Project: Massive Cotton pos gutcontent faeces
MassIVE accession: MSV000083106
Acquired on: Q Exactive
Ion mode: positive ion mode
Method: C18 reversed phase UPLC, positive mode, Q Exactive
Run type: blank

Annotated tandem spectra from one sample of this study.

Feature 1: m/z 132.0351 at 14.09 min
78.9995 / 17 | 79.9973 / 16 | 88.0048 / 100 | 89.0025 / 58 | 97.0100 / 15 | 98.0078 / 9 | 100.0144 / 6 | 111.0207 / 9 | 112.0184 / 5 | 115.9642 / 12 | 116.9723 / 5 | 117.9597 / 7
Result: Unassigned.

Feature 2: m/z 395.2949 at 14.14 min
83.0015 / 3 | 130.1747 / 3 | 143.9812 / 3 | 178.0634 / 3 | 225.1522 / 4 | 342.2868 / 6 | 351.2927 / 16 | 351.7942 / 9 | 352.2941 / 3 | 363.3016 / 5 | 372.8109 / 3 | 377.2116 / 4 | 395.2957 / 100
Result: Unknown.

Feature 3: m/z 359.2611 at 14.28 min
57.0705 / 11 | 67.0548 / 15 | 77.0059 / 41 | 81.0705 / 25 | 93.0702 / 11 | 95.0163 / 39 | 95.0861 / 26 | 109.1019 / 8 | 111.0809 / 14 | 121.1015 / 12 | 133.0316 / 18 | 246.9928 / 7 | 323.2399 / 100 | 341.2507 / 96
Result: Ion formula probably C20H39O3S+. Another ion of the same compound would help confirm this.
Annotated peaks: 341.2507 = C20H37O2S+ (H2O lost); 323.2399 = C20H35OS+ (2 H2O lost); 133.0316 = C5H9O2S+; 121.1015 = C9H13+; 111.0809 = C7H11O+; 109.1019 = C8H13+; 95.0861 = C7H11+; 95.0163 = C2H7O2S+; 93.0702 = C7H9+; 81.0705 = C6H9+; 77.0059 = C2H5OS+; 67.0548 = C5H7+; 57.0705 = C4H9+

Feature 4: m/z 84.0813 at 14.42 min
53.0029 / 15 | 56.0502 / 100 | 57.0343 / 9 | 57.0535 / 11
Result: Ion formula C5H10N+; adduct and structure open.
Annotated peaks: 56.0502 = C3H6N+ (C2H4 lost)
Candidates for C5H9N [M+H]+, with the chance of each: Pentanenitrile, CCCCC#N, p=0.19; 2-methyl-3-methylideneazetidine, C=C1CNC1C, p=0.04; something else, p=0.77

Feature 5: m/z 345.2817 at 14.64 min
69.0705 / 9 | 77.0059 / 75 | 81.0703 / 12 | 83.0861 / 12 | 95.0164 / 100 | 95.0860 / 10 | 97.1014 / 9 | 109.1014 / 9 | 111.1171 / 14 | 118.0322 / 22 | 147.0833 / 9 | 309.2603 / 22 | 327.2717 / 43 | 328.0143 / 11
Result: Formula C20H40O2S ([M+H]+), rings plus double bonds: 1. No structure assigned.
Annotated peaks: 327.2717 = C20H39OS+ (H2O lost); 147.0833 = C7H15OS+; 111.1171 = C8H15+; 109.1014 = C8H13+; 97.1014 = C7H13+; 95.0860 = C7H11+; 95.0164 = C2H7O2S+; 83.0861 = C6H11+; 81.0703 = C6H9+; 77.0059 = C2H5OS+; 69.0705 = C5H9+

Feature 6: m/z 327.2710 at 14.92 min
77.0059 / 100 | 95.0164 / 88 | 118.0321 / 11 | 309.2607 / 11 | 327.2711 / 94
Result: No confident match or formula.

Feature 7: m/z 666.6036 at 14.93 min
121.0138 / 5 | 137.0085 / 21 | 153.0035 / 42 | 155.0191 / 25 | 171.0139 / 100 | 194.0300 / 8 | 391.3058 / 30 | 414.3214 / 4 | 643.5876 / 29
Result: Not annotated.

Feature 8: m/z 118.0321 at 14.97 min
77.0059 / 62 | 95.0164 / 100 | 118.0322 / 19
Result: Unknown.
